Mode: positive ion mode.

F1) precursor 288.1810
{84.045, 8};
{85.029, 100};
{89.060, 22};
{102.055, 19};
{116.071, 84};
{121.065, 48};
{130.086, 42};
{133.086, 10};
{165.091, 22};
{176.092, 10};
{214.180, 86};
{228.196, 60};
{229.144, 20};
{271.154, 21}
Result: Level 3: CAR 7:1;O | C14H25NO5 | [M+H]+. It comes off at 372 s.
Fragment ions: 271.154 = C14H23O5+ loss of NH3 | 229.144 = C12H21O4+ loss of C2H5NO | 214.180 = C12H24NO2+ loss of C2H2O3 | 176.092 = C7H14NO4+ loss of C7H12O | 130.086 = C6H12NO2+ loss of C8H14O3 | 121.065 = C8H9O+ loss of C6H17NO4 | 116.071 = C5H10NO2+ loss of C9H16O3 | 102.055 = C4H8NO2+ loss of C10H18O3 | 89.060 = C4H9O2+ loss of C10H17NO3 | 85.029 = C4H5O2+ | 84.045 = C4H6NO+

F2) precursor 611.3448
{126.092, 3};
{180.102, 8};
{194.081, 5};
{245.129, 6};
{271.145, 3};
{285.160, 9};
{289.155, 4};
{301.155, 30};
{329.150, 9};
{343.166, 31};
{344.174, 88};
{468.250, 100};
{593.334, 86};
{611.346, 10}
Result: C33H47N4O7+; most likely C33H46N4O7 as [M+H]+. No structure assigned. Class: Tetrapyrroles and derivatives. It comes off at 373 s.
Fragment ions: 611.346 = C33H47N4O7+ (precursor) | 593.334 = C33H45N4O6+ loss of H2O | 468.250 = C26H34N3O5+ loss of C7H13NO2 | 344.174 = C19H24N2O4+• | 343.166 = C19H23N2O4+ | 329.150 = C18H21N2O4+ | 301.155 = C17H21N2O3+ | 285.160 = C17H21N2O2+ | 245.129 = C14H17N2O2+ | 194.081 = C10H12NO3+ | 180.102 = C10H14NO2+

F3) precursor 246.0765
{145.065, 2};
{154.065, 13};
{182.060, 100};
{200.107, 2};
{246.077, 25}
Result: C13H12NO4+; most likely C13H11NO4 as [M+H]+. No structure assigned. It comes off at 376 s.
Fragment ions: 246.077 = C13H12NO4+ (precursor) | 182.060 = C12H8NO+ loss of CH2O2 + H2O | 154.065 = C11H8N+ loss of C2H4O4

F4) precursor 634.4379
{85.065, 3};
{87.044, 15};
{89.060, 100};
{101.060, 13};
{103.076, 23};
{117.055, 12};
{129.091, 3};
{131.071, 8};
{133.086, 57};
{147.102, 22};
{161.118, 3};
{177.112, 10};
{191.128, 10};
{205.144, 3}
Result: C29H64NO13+; most likely C29H60O13 as [M+NH4]+. No structure assigned. Class: Organooxygen compounds. It comes off at 377 s.
Fragment ions: 191.128 = C9H19O4+ | 177.112 = C8H17O4+ | 147.102 = C7H15O3+ | 131.071 = C6H11O3+ | 117.055 = C5H9O3+ | 103.076 = C5H11O2+ | 101.060 = C5H9O2+ | 89.060 = C4H9O2+ | 87.044 = C4H7O2+

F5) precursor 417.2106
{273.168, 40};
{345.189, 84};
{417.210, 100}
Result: C18H34NaO9+; most likely C18H34O9 as [M+Na]+. No structure assigned. Class: Carboxylic acids and derivatives. It comes off at 385 s.
Fragment ions: 417.210 = C18H34NaO9+ (precursor) | 345.189 = C15H30NaO7+ loss of C3H4O2 | 273.168 = C12H26NaO5+ loss of C6H8O4
Possible structures for C18H34O9 [M+Na]+ (probability): O=C(O)CCOCCCOCCCOCCCOCCCOCCC(=O)O (in silico), p=15% | C=CCOCCOCCOCCOCCOCCOCCOCCC(=O)O, p=8% | not listed, p=77%

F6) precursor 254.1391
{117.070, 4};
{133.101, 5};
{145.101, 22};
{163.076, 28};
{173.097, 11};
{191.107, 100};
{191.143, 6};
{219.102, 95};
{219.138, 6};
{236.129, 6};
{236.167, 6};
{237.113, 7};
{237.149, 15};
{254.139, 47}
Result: The ion is C13H20NO4+. It comes off at 388 s.
Fragment ions: 254.139 = C13H20NO4+ (precursor) | 237.113 = C13H17O4+ loss of NH3 | 236.129 = C13H18NO3+ loss of H2O | 219.102 = C13H15O3+ loss of H2O + NH3 | 191.107 = C12H15O2+ loss of CH5NO2 | 173.097 = C12H13O+ loss of CH7NO3 | 163.076 = C10H11O2+ loss of C3H9NO2 | 145.101 = C11H13+ loss of C2H7NO4 | 117.070 = C9H9+ loss of C4H11NO4

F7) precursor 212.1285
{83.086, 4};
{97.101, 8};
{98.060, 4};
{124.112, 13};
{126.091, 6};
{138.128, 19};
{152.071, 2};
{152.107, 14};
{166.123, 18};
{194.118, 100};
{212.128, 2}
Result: C11H18NO3+; most likely C11H17NO3 as [M+H]+. No structure assigned. It comes off at 392 s.
Fragment ions: 212.128 = C11H18NO3+ (precursor) | 194.118 = C11H16NO2+ loss of H2O | 166.123 = C10H16NO+ loss of CH2O2 | 152.107 = C9H14NO+ loss of C2H4O2 | 138.128 = C9H16N+ loss of C2H2O3 | 126.091 = C7H12NO+ loss of C4H6O2 | 124.112 = C8H14N+ loss of C3H4O3 | 98.060 = C5H8NO+ loss of C6H10O2 | 97.101 = C7H13+ loss of C4H5NO3

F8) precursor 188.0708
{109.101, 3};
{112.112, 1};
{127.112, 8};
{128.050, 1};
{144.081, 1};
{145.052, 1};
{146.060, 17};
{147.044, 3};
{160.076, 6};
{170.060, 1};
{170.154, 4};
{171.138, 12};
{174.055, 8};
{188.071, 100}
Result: The ion is C11H10NO2+. It comes off at 392 s.
Fragment ions: 188.071 = C11H10NO2+ (precursor) | 174.055 = C10H8NO2+ loss of CH2 | 170.060 = C11H8NO+ loss of H2O | 160.076 = C10H10NO+ loss of CO | 147.044 = C9H7O2+ loss of C2H3N | 146.060 = C9H8NO+ loss of C2H2O | 144.081 = C10H10N+ loss of CO2 | 128.050 = C9H6N+ loss of C2H4O2

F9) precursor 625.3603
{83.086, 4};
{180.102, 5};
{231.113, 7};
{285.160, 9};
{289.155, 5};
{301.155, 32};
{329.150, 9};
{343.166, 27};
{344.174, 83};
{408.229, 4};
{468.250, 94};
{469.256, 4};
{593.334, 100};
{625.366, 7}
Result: C34H49N4O7+; most likely C34H48N4O7 as [M+H]+. No structure assigned. Class: Tetrapyrroles and derivatives. It comes off at 396 s.
Fragment ions: 625.366 = C34H49N4O7+ (precursor) | 593.334 = C33H45N4O6+ loss of CH4O | 468.250 = C26H34N3O5+ loss of C8H15NO2 | 344.174 = C19H24N2O4+• | 343.166 = C19H23N2O4+ | 329.150 = C18H21N2O4+ | 301.155 = C17H21N2O3+ | 289.155 = C16H21N2O3+ | 285.160 = C17H21N2O2+ | 231.113 = C13H15N2O2+ | 180.102 = C10H14NO2+ | 83.086 = C6H11+

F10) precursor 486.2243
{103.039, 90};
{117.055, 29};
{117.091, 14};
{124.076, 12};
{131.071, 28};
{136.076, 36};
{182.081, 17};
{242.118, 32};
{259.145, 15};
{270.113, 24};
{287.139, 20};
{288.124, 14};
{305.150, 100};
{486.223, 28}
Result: Ion formula probably C25H32N3O7+. It comes off at 403 s.
Fragment ions: 486.223 = C25H32N3O7+ (precursor) | 305.150 = C16H21N2O4+ loss of C9H11NO3 | 288.124 = C16H18NO4+ loss of C9H14N2O3 | 287.139 = C16H19N2O3+ loss of C9H13NO4 | 270.113 = C16H16NO3+ | 259.145 = C15H19N2O2+ | 242.118 = C15H16NO2+ | 182.081 = C9H12NO3+ | 136.076 = C8H10NO+ | 131.071 = C6H11O3+ | 124.076 = C7H10NO+ | 117.091 = C6H13O2+ | 117.055 = C5H9O3+ | 103.039 = C4H7O3+

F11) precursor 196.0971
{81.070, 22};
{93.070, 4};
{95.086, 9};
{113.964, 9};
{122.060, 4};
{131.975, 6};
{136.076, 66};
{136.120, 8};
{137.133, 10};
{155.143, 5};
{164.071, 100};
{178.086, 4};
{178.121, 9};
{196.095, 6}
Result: The ion is C10H14NO3+. It comes off at 404 s.
Fragment ions: 196.095 = C10H14NO3+ (precursor) | 164.071 = C9H10NO2+ loss of CH4O | 136.076 = C8H10NO+ loss of C2H4O2 | 122.060 = C7H8NO+ loss of C3H6O2 | 95.086 = C7H11+ loss of C3H3NO3 | 81.070 = C6H9+ loss of C4H5NO3

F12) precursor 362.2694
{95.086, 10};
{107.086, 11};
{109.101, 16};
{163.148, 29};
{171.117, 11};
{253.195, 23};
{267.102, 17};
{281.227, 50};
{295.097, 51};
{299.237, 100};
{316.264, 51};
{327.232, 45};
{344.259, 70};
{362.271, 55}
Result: The ion is C22H36NO3+. It comes off at 407 s.
Fragment ions: 362.271 = C22H36NO3+ (precursor) | 344.259 = C22H34NO2+ loss of H2O | 327.232 = C22H31O2+ loss of H2O + NH3 | 316.264 = C21H34NO+ loss of CH2O2 | 299.237 = C21H31O+ loss of CH5NO2 | 281.227 = C21H29+ loss of CH7NO3 | 253.195 = C19H25+ loss of C3H11NO3 | 171.117 = C13H15+ loss of C9H21NO3 | 163.148 = C12H19+ loss of C10H17NO3 | 109.101 = C8H13+ | 107.086 = C8H11+ | 95.086 = C7H11+

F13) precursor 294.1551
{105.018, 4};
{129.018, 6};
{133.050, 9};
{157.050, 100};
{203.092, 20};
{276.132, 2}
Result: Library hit: Triethyl citrate; C12H20O7; [M+NH4]+; CCOC(=O)CC(O)(CC(=O)OCC)C(=O)OCC. (Organic acids and derivatives > Carboxylic acids and derivatives). It comes off at 408 s.
Fragment ions: 203.092 = C9H15O5+ loss of C3H9NO2 | 157.050 = C7H9O4+ loss of C5H15NO3 | 133.050 = C5H9O4+ loss of C7H15NO3 | 129.018 = C5H5O4+ loss of C7H19NO3 | 105.018 = C3H5O4+ loss of C9H19NO3

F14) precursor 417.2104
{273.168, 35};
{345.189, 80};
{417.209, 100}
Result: C18H34NaO9+; most likely C18H34O9 as [M+Na]+. No structure assigned. Class: Carboxylic acids and derivatives. It comes off at 410 s.
Fragment ions: 417.209 = C18H34NaO9+ (precursor) | 345.189 = C15H30NaO7+ loss of C3H4O2 | 273.168 = C12H26NaO5+ loss of C6H8O4
Possible structures for C18H34O9 [M+Na]+ (probability): O=C(O)CCOCCCOCCCOCCCOCCCOCCC(=O)O (in silico), p=15% | C=CCOCCOCCOCCOCCOCCOCCOCCC(=O)O, p=8% | not listed, p=77%

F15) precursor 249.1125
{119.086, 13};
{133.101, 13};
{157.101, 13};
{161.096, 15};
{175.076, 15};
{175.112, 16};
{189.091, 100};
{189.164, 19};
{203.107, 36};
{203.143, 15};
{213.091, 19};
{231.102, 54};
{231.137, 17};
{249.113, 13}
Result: The ion is C14H17O4+. It comes off at 417 s.
Fragment ions: 249.113 = C14H17O4+ (precursor) | 231.102 = C14H15O3+ loss of H2O | 213.091 = C14H13O2+ loss of 2 H2O | 203.107 = C13H15O2+ loss of CH2O2 | 189.091 = C12H13O2+ loss of C2H4O2 | 175.112 = C12H15O+ loss of C2H2O3 | 175.076 = C11H11O2+ loss of C3H6O2 | 161.096 = C11H13O+ loss of C3H4O3 | 157.101 = C12H13+ loss of C2H4O4 | 119.086 = C9H11+ loss of C5H6O4

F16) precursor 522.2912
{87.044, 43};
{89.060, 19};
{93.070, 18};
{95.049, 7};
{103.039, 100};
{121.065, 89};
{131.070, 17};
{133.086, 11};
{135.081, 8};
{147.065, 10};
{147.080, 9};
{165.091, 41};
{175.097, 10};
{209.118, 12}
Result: C24H44NO11+; most likely C24H40O11 as [M+NH4]+. No structure assigned. Class: Phenol ethers. It comes off at 427 s.
Fragment ions: 209.118 = C12H17O3+ | 175.097 = C8H15O4+ | 165.091 = C10H13O2+ | 147.080 = C10H11O+ | 147.065 = C6H11O4+ | 135.081 = C9H11O+ | 131.070 = C6H11O3+ | 121.065 = C8H9O+ | 103.039 = C4H7O3+ | 95.049 = C6H7O+ | 93.070 = C7H9+ | 89.060 = C4H9O2+ | 87.044 = C4H7O2+
Possible structures for C24H40O11 [M+NH4]+ (probability): O=C(O)COCCOCCOCCOCCOCCOCCOCCOCCOc1ccccc1, p=27% | not listed, p=73%

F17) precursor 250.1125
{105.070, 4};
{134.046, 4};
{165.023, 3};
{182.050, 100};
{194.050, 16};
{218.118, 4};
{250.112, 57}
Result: The ion is C11H16N5S+. It comes off at 437 s.
Fragment ions: 250.112 = C11H16N5S+ (precursor) | 194.050 = C7H8N5S+ loss of C4H8 | 182.050 = C6H8N5S+ loss of C5H8 | 134.046 = C5H4N5+ loss of C6H12S

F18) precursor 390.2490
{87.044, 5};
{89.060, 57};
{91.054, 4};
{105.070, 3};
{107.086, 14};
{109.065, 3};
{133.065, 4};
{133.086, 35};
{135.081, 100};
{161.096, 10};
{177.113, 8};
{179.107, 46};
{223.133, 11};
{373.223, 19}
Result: C19H36NO7+; most likely C19H32O7 as [M+NH4]+. No structure assigned. It comes off at 440 s.
Fragment ions: 373.223 = C19H33O7+ loss of NH3 | 179.107 = C11H15O2+ | 177.113 = C8H17O4+ | 161.096 = C11H13O+ | 135.081 = C9H11O+ | 107.086 = C8H11+ | 89.060 = C4H9O2+ | 87.044 = C4H7O2+
Possible structures for C19H32O7 [M+NH4]+ (probability): Cc1ccc(OCCOCCOCCOCCOCCOCCO)cc1 (in silico), p=10% | Cc1cccc(OCCOCCOCCOCCOCCOCCO)c1 (in silico), p=3% | not listed, p=87%

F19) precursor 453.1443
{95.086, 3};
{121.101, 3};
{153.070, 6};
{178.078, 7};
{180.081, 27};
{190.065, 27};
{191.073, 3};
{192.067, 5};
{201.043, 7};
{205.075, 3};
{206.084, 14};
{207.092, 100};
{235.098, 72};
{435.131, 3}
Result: The ion is C22H22ClN6O3+. It comes off at 443 s.
Fragment ions: 235.098 = C14H11N4+ | 207.092 = C14H11N2+ | 206.084 = C14H10N2+• | 201.043 = C8H10ClN2O2+ | 190.065 = C14H8N+ | 180.081 = C13H10N+ | 153.070 = C12H9+

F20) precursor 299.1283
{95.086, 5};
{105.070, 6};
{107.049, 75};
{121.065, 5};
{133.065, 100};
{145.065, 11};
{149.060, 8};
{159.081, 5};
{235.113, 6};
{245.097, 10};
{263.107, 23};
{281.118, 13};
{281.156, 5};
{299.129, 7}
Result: Tentative: Enterolactone (C18H18O4, [M+H]+), O=C1OCC(Cc2cccc(O)c2)C1Cc1cccc(O)c1, or a close isomer. Belongs to Lignans, neolignans and related compounds / Furanoid lignans. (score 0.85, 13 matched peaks). It comes off at 445 s.
Fragment ions: 299.129 = C18H19O4+ (precursor) | 281.118 = C18H17O3+ loss of H2O | 263.107 = C18H15O2+ loss of 2 H2O | 245.097 = C18H13O+ loss of 3 H2O | 235.113 = C17H15O+ loss of CH2O2 + H2O | 159.081 = C11H11O+ loss of C7H8O3 | 149.060 = C9H9O2+ loss of C9H10O2 | 145.065 = C10H9O+ loss of C8H10O3 | 133.065 = C9H9O+ loss of C9H10O3 | 121.065 = C8H9O+ loss of C10H10O3 | 107.049 = C7H7O+ loss of C11H12O3 | 105.070 = C8H9+ loss of C10H10O4

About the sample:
Source given for the study: environmental samples
Acquired on: Q Exactive
Preparation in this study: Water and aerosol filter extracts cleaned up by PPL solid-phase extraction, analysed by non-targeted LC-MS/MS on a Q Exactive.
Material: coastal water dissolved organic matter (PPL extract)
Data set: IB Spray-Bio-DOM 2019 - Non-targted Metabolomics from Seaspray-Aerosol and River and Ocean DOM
